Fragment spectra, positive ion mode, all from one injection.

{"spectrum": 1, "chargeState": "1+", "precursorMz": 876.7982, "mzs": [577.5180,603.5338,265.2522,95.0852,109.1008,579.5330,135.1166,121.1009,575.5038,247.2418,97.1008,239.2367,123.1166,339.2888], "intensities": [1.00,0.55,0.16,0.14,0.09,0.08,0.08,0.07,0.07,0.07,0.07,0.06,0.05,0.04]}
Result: Level 3: TG 52:2 | C55H102O6 | [M+NH4]+. Only the total of carbons and double bonds is known. Elutes at 28.3 min.
Peak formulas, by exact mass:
- 603.5338 C39H71O4+
- 579.5330 C37H71O4+
- 577.5180 C37H69O4+
- 575.5038 C37H67O4+
- 339.2888 C21H39O3+
- 265.2522 C18H33O+
- 247.2418 C18H31+
- 239.2367 C16H31O+
- 135.1166 C10H15+
- 123.1166 C9H15+
- 121.1009 C9H13+
- 109.1008 C8H13+
- 97.1008 C7H13+
- 95.0852 C7H11+

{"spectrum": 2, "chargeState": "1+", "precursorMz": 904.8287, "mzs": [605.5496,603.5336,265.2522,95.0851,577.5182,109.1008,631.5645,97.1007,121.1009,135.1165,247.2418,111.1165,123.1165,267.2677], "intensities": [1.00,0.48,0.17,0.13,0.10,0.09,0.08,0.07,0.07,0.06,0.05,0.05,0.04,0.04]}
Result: [M+NH4]+ of TG 54:2, C57H106O6 (rule-based lipid annotation). Sum composition; the individual chains are not resolved. Elutes at 28.4 min.
Peak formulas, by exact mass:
- 631.5645 C41H75O4+
- 605.5496 C39H73O4+
- 603.5336 C39H71O4+
- 577.5182 C37H69O4+
- 265.2522 C18H33O+
- 247.2418 C18H31+
- 135.1165 C10H15+
- 123.1165 C9H15+
- 121.1009 C9H13+
- 111.1165 C8H15+
- 109.1008 C8H13+
- 97.1007 C7H13+
- 95.0851 C7H11+

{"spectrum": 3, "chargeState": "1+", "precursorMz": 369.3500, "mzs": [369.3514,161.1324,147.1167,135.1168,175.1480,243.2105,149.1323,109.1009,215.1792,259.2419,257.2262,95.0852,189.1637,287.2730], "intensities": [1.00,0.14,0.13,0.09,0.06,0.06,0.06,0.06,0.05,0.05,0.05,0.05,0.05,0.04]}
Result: Composition C27H45+; not identified further. Likely class: Steroids and steroid derivatives. Estimated probability 1.00. Elutes at 28.3 min.
Peak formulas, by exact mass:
- 369.3514 precursor
- 287.2730 C21H35+
- 259.2419 C19H31+
- 257.2262 C19H29+
- 243.2105 C18H27+
- 215.1792 C16H23+
- 189.1637 C14H21+
- 175.1480 C13H19+
- 161.1324 C12H17+
- 149.1323 C11H17+
- 147.1167 C11H15+
- 135.1168 C10H15+
- 109.1009 C8H13+
- 95.0852 C7H11+

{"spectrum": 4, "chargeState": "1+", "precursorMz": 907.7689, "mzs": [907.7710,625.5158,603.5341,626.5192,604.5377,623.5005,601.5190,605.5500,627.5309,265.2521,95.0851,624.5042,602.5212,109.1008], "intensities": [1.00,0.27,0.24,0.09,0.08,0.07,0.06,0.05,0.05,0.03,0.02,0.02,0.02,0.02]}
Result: Ion C57H104NaO6+, likely [M+Na]+ of C57H104O6; structure open. Likely class: Glycerolipids. Estimated probability 0.98. Elutes at 28.1 min.
Peak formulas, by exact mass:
- 907.7710 precursor
- 627.5309 C39H72NaO4+
- 623.5005 C39H68NaO4+
- 605.5500 C39H73O4+
- 603.5341 C39H71O4+
- 601.5190 C39H69O4+
- 265.2521 C18H33O+
- 109.1008 C8H13+
- 95.0851 C7H11+

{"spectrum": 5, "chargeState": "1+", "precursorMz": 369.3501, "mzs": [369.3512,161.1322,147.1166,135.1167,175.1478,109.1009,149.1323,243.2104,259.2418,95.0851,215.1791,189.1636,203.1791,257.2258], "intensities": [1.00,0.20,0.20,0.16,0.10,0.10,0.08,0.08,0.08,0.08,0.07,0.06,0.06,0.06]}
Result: Composition C27H45+; not identified further. Likely class: Steroids and steroid derivatives. Estimated probability 1.00. Elutes at 28.6 min.
Peak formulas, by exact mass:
- 369.3512 precursor
- 259.2418 C19H31+
- 257.2258 C19H29+
- 243.2104 C18H27+
- 215.1791 C16H23+
- 203.1791 C15H23+
- 189.1636 C14H21+
- 175.1478 C13H19+
- 161.1322 C12H17+
- 149.1323 C11H17+
- 147.1166 C11H15+
- 135.1167 C10H15+
- 109.1009 C8H13+
- 95.0851 C7H11+

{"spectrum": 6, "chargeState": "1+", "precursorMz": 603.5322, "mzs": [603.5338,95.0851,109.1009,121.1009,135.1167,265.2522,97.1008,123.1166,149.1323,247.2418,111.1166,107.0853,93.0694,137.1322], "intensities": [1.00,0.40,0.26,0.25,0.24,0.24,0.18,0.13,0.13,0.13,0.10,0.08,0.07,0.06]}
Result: Composition C39H71O4+; not identified further. Estimated probability 1.00. Elutes at 28.2 min.
Peak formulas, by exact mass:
- 603.5338 precursor
- 265.2522 C18H33O+
- 247.2418 C18H31+
- 149.1323 C11H17+
- 137.1322 C10H17+
- 135.1167 C10H15+
- 123.1166 C9H15+
- 121.1009 C9H13+
- 111.1166 C8H15+
- 109.1009 C8H13+
- 107.0853 C8H11+
- 97.1008 C7H13+
- 95.0851 C7H11+
- 93.0694 C7H9+

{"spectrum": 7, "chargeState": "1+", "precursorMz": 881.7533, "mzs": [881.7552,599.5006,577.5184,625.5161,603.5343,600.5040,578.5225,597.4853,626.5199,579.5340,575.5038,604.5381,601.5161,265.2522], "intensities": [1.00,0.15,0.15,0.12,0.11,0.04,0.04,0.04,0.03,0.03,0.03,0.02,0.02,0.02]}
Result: Ion C55H102NaO6+, likely [M+Na]+ of C55H102O6; structure open. Likely class: Glycerolipids. Estimated probability 0.96. Elutes at 28.2 min.
Peak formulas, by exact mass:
- 881.7552 precursor
- 625.5161 C39H70NaO4+
- 603.5343 C39H71O4+
- 597.4853 C37H66NaO4+
- 579.5340 C37H71O4+
- 577.5184 C37H69O4+
- 575.5038 C37H67O4+
- 265.2522 C18H33O+

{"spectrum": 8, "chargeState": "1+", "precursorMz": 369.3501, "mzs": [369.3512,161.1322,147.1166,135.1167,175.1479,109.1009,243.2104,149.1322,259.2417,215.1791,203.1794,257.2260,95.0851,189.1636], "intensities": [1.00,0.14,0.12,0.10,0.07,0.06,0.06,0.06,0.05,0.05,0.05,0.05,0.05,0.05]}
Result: Composition C27H45+; not identified further. Likely class: Steroids and steroid derivatives. Estimated probability 1.00. Elutes at 28.8 min.
Peak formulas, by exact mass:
- 369.3512 precursor
- 259.2417 C19H31+
- 257.2260 C19H29+
- 243.2104 C18H27+
- 215.1791 C16H23+
- 203.1794 C15H23+
- 189.1636 C14H21+
- 175.1479 C13H19+
- 161.1322 C12H17+
- 149.1322 C11H17+
- 147.1166 C11H15+
- 135.1167 C10H15+
- 109.1009 C8H13+
- 95.0851 C7H11+

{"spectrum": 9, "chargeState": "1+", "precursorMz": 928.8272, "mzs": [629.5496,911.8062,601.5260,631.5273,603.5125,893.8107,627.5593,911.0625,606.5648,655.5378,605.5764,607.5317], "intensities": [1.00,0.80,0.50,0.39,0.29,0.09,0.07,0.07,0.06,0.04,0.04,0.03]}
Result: Composition C59H110NO6+; not identified further. Estimated probability 0.92. Elutes at 28.1 min.
Peak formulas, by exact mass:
- 911.8062 C59H107O6+
- 631.5273 C40H71O5+
- 629.5496 C41H73O4+

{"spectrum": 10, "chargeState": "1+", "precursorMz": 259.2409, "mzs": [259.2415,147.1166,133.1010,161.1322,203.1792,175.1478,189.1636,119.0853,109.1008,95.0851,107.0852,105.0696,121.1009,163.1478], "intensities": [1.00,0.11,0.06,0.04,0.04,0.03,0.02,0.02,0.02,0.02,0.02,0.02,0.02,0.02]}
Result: Composition C19H31+; not identified further. Estimated probability 0.95. Elutes at 28.4 min.
Peak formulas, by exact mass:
- 259.2415 precursor
- 203.1792 C15H23+
- 189.1636 C14H21+
- 175.1478 C13H19+
- 163.1478 C12H19+
- 161.1322 C12H17+
- 147.1166 C11H15+
- 133.1010 C10H13+
- 121.1009 C9H13+
- 119.0853 C9H11+
- 109.1008 C8H13+
- 107.0852 C8H11+
- 105.0696 C8H9+
- 95.0851 C7H11+

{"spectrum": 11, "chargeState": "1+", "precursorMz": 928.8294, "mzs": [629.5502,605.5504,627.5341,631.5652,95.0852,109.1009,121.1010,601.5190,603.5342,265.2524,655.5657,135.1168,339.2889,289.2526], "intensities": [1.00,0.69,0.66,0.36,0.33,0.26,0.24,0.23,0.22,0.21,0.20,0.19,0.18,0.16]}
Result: Level 3: TG 56:4 | C59H106O6 | [M+NH4]+. Only the total of carbons and double bonds is known. Elutes at 28.3 min.
Peak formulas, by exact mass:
- 655.5657 C43H75O4+
- 631.5652 C41H75O4+
- 629.5502 C41H73O4+
- 627.5341 C41H71O4+
- 605.5504 C39H73O4+
- 603.5342 C39H71O4+
- 601.5190 C39H69O4+
- 339.2889 C21H39O3+
- 289.2526 C20H33O+
- 265.2524 C18H33O+
- 135.1168 C10H15+
- 121.1010 C9H13+
- 109.1009 C8H13+
- 95.0852 C7H11+

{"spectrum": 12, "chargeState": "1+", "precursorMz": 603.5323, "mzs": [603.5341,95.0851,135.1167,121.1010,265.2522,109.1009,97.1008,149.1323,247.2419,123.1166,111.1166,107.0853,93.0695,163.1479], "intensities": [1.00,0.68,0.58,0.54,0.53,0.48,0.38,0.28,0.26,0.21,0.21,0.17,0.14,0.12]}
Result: Composition C39H71O4+; not identified further. Likely class: Glycerolipids. Estimated probability 1.00. Elutes at 28.0 min.
Peak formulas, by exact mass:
- 603.5341 precursor
- 265.2522 C18H33O+
- 247.2419 C18H31+
- 163.1479 C12H19+
- 149.1323 C11H17+
- 135.1167 C10H15+
- 123.1166 C9H15+
- 121.1010 C9H13+
- 111.1166 C8H15+
- 109.1009 C8H13+
- 107.0853 C8H11+
- 97.1008 C7H13+
- 95.0851 C7H11+
- 93.0695 C7H9+

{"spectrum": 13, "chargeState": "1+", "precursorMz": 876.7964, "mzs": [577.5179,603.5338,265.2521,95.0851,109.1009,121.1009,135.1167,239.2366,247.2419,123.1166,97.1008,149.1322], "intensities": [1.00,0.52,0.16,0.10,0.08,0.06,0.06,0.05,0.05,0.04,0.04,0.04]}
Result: Level 3: TG 52:2 | C55H102O6 | [M+NH4]+. Elutes at 28.0 min.
Peak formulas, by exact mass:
- 603.5338 C39H71O4+
- 577.5179 C37H69O4+
- 265.2521 C18H33O+
- 247.2419 C18H31+
- 239.2366 C16H31O+
- 135.1167 C10H15+
- 123.1166 C9H15+
- 121.1009 C9H13+
- 109.1009 C8H13+
- 97.1008 C7H13+
- 95.0851 C7H11+

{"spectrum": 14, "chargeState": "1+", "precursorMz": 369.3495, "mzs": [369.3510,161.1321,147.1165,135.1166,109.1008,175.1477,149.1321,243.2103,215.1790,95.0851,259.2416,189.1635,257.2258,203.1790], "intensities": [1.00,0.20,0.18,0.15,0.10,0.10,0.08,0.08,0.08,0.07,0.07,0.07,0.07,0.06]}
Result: Composition C27H45+; not identified further. Estimated probability 1.00. Elutes at 28.1 min.
Peak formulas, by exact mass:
- 369.3510 precursor
- 259.2416 C19H31+
- 257.2258 C19H29+
- 243.2103 C18H27+
- 215.1790 C16H23+
- 203.1790 C15H23+
- 189.1635 C14H21+
- 175.1477 C13H19+
- 161.1321 C12H17+
- 149.1321 C11H17+
- 147.1165 C11H15+
- 135.1166 C10H15+
- 109.1008 C8H13+
- 95.0851 C7H11+

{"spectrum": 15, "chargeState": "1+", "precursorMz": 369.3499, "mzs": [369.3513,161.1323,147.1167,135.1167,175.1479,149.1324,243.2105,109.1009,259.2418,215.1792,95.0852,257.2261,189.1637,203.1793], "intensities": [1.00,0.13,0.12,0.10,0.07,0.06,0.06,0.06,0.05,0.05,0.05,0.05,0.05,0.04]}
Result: Composition C27H45+; not identified further. Estimated probability 1.00. Elutes at 28.9 min.
Peak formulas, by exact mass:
- 369.3513 precursor
- 259.2418 C19H31+
- 257.2261 C19H29+
- 243.2105 C18H27+
- 215.1792 C16H23+
- 203.1793 C15H23+
- 189.1637 C14H21+
- 175.1479 C13H19+
- 161.1323 C12H17+
- 149.1324 C11H17+
- 147.1167 C11H15+
- 135.1167 C10H15+
- 109.1009 C8H13+
- 95.0852 C7H11+

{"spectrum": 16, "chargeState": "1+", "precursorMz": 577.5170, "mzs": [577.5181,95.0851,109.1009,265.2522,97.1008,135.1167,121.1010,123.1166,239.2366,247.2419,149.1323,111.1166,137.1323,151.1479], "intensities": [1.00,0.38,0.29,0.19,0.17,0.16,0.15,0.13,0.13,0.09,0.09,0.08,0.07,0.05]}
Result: Composition C37H69O4+; not identified further. Likely class: Glycerolipids. Estimated probability 1.00. Elutes at 28.0 min.
Peak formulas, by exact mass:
- 577.5181 precursor
- 265.2522 C18H33O+
- 247.2419 C18H31+
- 239.2366 C16H31O+
- 151.1479 C11H19+
- 149.1323 C11H17+
- 137.1323 C10H17+
- 135.1167 C10H15+
- 123.1166 C9H15+
- 121.1010 C9H13+
- 111.1166 C8H15+
- 109.1009 C8H13+
- 97.1008 C7H13+
- 95.0851 C7H11+

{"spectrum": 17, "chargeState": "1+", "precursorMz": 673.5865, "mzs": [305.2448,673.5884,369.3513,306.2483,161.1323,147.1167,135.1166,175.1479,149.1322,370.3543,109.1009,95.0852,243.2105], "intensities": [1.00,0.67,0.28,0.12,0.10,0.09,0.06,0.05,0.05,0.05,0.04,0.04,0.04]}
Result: Ion C45H78NaO2+, likely [M+Na]+ of C45H78O2; structure open. Estimated probability 0.97. Elutes at 28.8 min.
Peak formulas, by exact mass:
- 673.5884 precursor
- 369.3513 C27H45+
- 305.2448 C18H34NaO2+
- 175.1479 C13H19+
- 161.1323 C12H17+
- 149.1322 C11H17+
- 147.1167 C11H15+
- 135.1166 C10H15+

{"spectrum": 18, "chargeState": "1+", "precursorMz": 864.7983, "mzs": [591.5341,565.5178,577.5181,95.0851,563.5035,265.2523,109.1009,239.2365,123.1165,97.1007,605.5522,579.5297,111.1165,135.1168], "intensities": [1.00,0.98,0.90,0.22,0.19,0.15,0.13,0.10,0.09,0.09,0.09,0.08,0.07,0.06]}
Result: triacylglycerol; TG 51:1; C54H102O6; [M+NH4]+. Sum composition; the individual chains are not resolved. Elutes at 28.2 min.
Peak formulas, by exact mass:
- 591.5341 C38H71O4+
- 577.5181 C37H69O4+
- 565.5178 C36H69O4+
- 563.5035 C36H67O4+
- 265.2523 C18H33O+
- 239.2365 C16H31O+
- 135.1168 C10H15+
- 123.1165 C9H15+
- 111.1165 C8H15+
- 109.1009 C8H13+
- 97.1007 C7H13+
- 95.0851 C7H11+

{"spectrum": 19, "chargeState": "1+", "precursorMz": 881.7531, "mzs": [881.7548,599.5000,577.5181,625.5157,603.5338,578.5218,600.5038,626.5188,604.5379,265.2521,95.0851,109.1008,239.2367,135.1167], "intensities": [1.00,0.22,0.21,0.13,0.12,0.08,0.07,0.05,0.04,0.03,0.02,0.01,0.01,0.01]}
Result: Ion C55H102NaO6+, likely [M+Na]+ of C55H102O6; structure open. Likely class: Glycerolipids. Estimated probability 0.94. Elutes at 28.0 min.
Peak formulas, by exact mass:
- 881.7548 precursor
- 625.5157 C39H70NaO4+
- 603.5338 C39H71O4+
- 577.5181 C37H69O4+
- 265.2521 C18H33O+
- 239.2367 C16H31O+
- 135.1167 C10H15+
- 109.1008 C8H13+
- 95.0851 C7H11+

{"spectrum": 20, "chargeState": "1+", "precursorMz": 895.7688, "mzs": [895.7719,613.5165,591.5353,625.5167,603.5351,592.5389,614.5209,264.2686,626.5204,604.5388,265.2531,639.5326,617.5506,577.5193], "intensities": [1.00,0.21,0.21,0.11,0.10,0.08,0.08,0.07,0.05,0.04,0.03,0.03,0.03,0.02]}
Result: Ion C56H104NaO6+, likely [M+Na]+ of C56H104O6; structure open. Likely class: Glycerolipids. Estimated probability 0.99. Elutes at 28.3 min.
Peak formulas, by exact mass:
- 895.7719 precursor
- 639.5326 C40H72NaO4+
- 625.5167 C39H70NaO4+
- 617.5506 C40H73O4+
- 603.5351 C39H71O4+
- 591.5353 C38H71O4+
- 577.5193 C37H69O4+

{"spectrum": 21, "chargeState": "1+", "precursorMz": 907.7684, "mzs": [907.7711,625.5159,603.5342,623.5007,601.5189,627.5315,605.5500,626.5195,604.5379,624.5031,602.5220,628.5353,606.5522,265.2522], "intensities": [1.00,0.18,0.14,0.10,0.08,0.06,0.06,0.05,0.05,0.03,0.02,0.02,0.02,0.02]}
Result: Ion C57H104NaO6+, likely [M+Na]+ of C57H104O6; structure open. Likely class: Glycerolipids. Estimated probability 0.98. Elutes at 28.2 min.
Peak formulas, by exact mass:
- 907.7711 precursor
- 623.5007 C39H68NaO4+
- 605.5500 C39H73O4+
- 603.5342 C39H71O4+
- 601.5189 C39H69O4+
- 265.2522 C18H33O+

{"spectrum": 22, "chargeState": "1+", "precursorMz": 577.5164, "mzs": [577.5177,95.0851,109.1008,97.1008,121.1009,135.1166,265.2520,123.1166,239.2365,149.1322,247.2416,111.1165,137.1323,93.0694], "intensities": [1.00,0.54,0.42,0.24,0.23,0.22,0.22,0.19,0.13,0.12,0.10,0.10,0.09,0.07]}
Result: Composition C37H69O4+; not identified further. Likely class: Glycerolipids. Estimated probability 1.00. Elutes at 28.2 min.
Peak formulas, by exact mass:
- 577.5177 precursor
- 265.2520 C18H33O+
- 247.2416 C18H31+
- 239.2365 C16H31O+
- 149.1322 C11H17+
- 137.1323 C10H17+
- 135.1166 C10H15+
- 123.1166 C9H15+
- 121.1009 C9H13+
- 111.1165 C8H15+
- 109.1008 C8H13+
- 97.1008 C7H13+
- 95.0851 C7H11+
- 93.0694 C7H9+

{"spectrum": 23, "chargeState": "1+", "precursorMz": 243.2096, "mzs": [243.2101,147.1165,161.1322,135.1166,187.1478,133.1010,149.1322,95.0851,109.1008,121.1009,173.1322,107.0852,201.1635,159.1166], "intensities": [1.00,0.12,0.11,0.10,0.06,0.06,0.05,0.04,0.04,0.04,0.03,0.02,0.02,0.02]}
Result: Composition C18H27+; not identified further. Estimated probability 1.00. Elutes at 28.4 min.
Peak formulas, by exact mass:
- 243.2101 precursor
- 201.1635 C15H21+
- 187.1478 C14H19+
- 173.1322 C13H17+
- 161.1322 C12H17+
- 159.1166 C12H15+
- 149.1322 C11H17+
- 147.1165 C11H15+
- 135.1166 C10H15+
- 133.1010 C10H13+
- 121.1009 C9H13+
- 109.1008 C8H13+
- 107.0852 C8H11+
- 95.0851 C7H11+

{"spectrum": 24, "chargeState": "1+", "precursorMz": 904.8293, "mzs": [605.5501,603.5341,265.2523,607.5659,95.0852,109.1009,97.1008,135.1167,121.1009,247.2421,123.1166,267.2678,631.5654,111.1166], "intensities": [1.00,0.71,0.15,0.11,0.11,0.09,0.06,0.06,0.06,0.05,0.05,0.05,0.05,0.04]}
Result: Lipid: TG 54:2 (C57H106O6, [M+NH4]+). Only the total of carbons and double bonds is known. Elutes at 28.6 min.
Peak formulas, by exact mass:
- 631.5654 C41H75O4+
- 607.5659 C39H75O4+
- 605.5501 C39H73O4+
- 603.5341 C39H71O4+
- 267.2678 C18H35O+
- 265.2523 C18H33O+
- 247.2421 C18H31+
- 135.1167 C10H15+
- 123.1166 C9H15+
- 121.1009 C9H13+
- 111.1166 C8H15+
- 109.1009 C8H13+
- 97.1008 C7H13+
- 95.0852 C7H11+

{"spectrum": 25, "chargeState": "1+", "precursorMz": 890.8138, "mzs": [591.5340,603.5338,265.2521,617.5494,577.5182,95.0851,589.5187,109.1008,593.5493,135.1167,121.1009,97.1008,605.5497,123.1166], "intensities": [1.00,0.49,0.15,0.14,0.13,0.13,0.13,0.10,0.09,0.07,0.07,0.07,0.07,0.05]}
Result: Level 3: TG 53:2 | C56H104O6 | [M+NH4]+. Sum composition; the individual chains are not resolved. Elutes at 28.3 min.
Peak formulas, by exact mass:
- 617.5494 C40H73O4+
- 605.5497 C39H73O4+
- 603.5338 C39H71O4+
- 593.5493 C38H73O4+
- 591.5340 C38H71O4+
- 589.5187 C38H69O4+
- 577.5182 C37H69O4+
- 265.2521 C18H33O+
- 135.1167 C10H15+
- 123.1166 C9H15+
- 121.1009 C9H13+
- 109.1008 C8H13+
- 97.1008 C7H13+
- 95.0851 C7H11+

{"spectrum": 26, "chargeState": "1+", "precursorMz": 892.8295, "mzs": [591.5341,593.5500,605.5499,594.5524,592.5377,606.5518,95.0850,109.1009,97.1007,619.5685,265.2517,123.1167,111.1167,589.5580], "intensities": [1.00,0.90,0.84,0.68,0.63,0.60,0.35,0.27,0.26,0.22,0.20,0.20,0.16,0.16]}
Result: triacylglycerol; TG 53:1; C56H106O6; [M+NH4]+. Elutes at 28.7 min.
Peak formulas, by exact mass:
- 605.5499 C39H73O4+
- 593.5500 C38H73O4+
- 591.5341 C38H71O4+
- 265.2517 C18H33O+
- 123.1167 C9H15+
- 111.1167 C8H15+
- 109.1009 C8H13+
- 97.1007 C7H13+
- 95.0850 C7H11+

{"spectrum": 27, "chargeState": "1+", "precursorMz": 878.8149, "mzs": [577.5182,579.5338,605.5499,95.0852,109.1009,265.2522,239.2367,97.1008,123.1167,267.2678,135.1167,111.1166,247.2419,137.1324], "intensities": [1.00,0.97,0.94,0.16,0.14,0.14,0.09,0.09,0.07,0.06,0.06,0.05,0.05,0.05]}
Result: Lipid: TG 52:1 (C55H104O6, [M+NH4]+). Only the total of carbons and double bonds is known. Elutes at 28.6 min.
Peak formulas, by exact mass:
- 605.5499 C39H73O4+
- 579.5338 C37H71O4+
- 577.5182 C37H69O4+
- 267.2678 C18H35O+
- 265.2522 C18H33O+
- 247.2419 C18H31+
- 239.2367 C16H31O+
- 137.1324 C10H17+
- 135.1167 C10H15+
- 123.1167 C9H15+
- 111.1166 C8H15+
- 109.1009 C8H13+
- 97.1008 C7H13+
- 95.0852 C7H11+

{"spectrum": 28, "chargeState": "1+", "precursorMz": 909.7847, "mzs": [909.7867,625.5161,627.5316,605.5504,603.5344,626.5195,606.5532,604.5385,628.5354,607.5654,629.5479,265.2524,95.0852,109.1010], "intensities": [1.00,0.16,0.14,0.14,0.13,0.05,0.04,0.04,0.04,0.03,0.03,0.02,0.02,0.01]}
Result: Ion C57H106NaO6+, likely [M+Na]+ of C57H106O6; structure open. Estimated probability 0.95. Elutes at 28.7 min.
Peak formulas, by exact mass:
- 909.7867 precursor
- 625.5161 C39H70NaO4+
- 607.5654 C39H75O4+
- 605.5504 C39H73O4+
- 603.5344 C39H71O4+
- 265.2524 C18H33O+
- 109.1010 C8H13+
- 95.0852 C7H11+

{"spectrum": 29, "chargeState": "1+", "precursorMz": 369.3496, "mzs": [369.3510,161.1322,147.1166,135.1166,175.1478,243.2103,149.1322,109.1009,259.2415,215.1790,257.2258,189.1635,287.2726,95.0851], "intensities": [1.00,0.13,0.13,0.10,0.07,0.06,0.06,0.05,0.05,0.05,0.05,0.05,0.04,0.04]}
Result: Composition C27H45+; not identified further. Likely class: Steroids and steroid derivatives. Estimated probability 1.00. Elutes at 28.4 min.
Peak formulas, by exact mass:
- 369.3510 precursor
- 287.2726 C21H35+
- 259.2415 C19H31+
- 257.2258 C19H29+
- 243.2103 C18H27+
- 215.1790 C16H23+
- 189.1635 C14H21+
- 175.1478 C13H19+
- 161.1322 C12H17+
- 149.1322 C11H17+
- 147.1166 C11H15+
- 135.1166 C10H15+
- 109.1009 C8H13+
- 95.0851 C7H11+

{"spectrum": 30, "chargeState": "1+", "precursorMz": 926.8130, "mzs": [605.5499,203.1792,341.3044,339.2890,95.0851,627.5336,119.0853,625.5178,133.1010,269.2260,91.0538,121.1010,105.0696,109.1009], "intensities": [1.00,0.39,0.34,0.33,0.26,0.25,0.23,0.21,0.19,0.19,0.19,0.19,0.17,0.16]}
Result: Lipid: TG 56:5 (C59H104O6, [M+NH4]+). Elutes at 28.0 min.
Peak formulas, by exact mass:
- 627.5336 C41H71O4+
- 625.5178 C41H69O4+
- 605.5499 C39H73O4+
- 341.3044 C21H41O3+
- 339.2890 C21H39O3+
- 269.2260 C20H29+
- 203.1792 C15H23+
- 133.1010 C10H13+
- 121.1010 C9H13+
- 119.0853 C9H11+
- 109.1009 C8H13+
- 105.0696 C8H9+
- 95.0851 C7H11+
- 91.0538 C7H7+

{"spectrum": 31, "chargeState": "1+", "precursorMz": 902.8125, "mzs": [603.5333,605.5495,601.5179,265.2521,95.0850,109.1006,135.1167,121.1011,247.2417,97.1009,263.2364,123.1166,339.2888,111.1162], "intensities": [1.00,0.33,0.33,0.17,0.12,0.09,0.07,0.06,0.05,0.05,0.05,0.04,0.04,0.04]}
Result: triacylglycerol; TG 54:3; C57H104O6; [M+NH4]+. Only the total of carbons and double bonds is known. Elutes at 28.1 min.
Peak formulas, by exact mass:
- 605.5495 C39H73O4+
- 603.5333 C39H71O4+
- 601.5179 C39H69O4+
- 339.2888 C21H39O3+
- 265.2521 C18H33O+
- 263.2364 C18H31O+
- 247.2417 C18H31+
- 135.1167 C10H15+
- 123.1166 C9H15+
- 121.1011 C9H13+
- 109.1006 C8H13+
- 97.1009 C7H13+
- 95.0850 C7H11+

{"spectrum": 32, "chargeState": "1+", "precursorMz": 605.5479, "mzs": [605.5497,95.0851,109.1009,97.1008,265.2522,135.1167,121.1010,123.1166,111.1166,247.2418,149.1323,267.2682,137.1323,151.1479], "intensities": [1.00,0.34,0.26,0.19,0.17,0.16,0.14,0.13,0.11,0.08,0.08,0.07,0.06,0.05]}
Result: Composition C39H73O4+; not identified further. Likely class: Glycerolipids. Estimated probability 0.96. Elutes at 28.5 min.
Peak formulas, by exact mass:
- 605.5497 precursor
- 267.2682 C18H35O+
- 265.2522 C18H33O+
- 247.2418 C18H31+
- 151.1479 C11H19+
- 149.1323 C11H17+
- 137.1323 C10H17+
- 135.1167 C10H15+
- 123.1166 C9H15+
- 121.1010 C9H13+
- 111.1166 C8H15+
- 109.1009 C8H13+
- 97.1008 C7H13+
- 95.0851 C7H11+

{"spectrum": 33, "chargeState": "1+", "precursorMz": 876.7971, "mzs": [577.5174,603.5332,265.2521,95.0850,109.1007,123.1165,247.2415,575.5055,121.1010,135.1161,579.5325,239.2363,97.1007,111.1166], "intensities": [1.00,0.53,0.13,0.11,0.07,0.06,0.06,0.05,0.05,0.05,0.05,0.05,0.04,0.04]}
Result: Level 3: TG 52:2 | C55H102O6 | [M+NH4]+. Only the total of carbons and double bonds is known. Elutes at 28.1 min.
Peak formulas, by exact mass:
- 603.5332 C39H71O4+
- 579.5325 C37H71O4+
- 577.5174 C37H69O4+
- 265.2521 C18H33O+
- 247.2415 C18H31+
- 239.2363 C16H31O+
- 135.1161 C10H15+
- 123.1165 C9H15+
- 121.1010 C9H13+
- 109.1007 C8H13+
- 97.1007 C7H13+
- 95.0850 C7H11+

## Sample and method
Organism: Homo sapiens
Mass spectrometer: LTQ Velos ETD
Sample: material: blood plasma; clinical group: undiagnosed disease network participant (proband or relative); method: LC-MS/MS lipidomics positive mode
Project: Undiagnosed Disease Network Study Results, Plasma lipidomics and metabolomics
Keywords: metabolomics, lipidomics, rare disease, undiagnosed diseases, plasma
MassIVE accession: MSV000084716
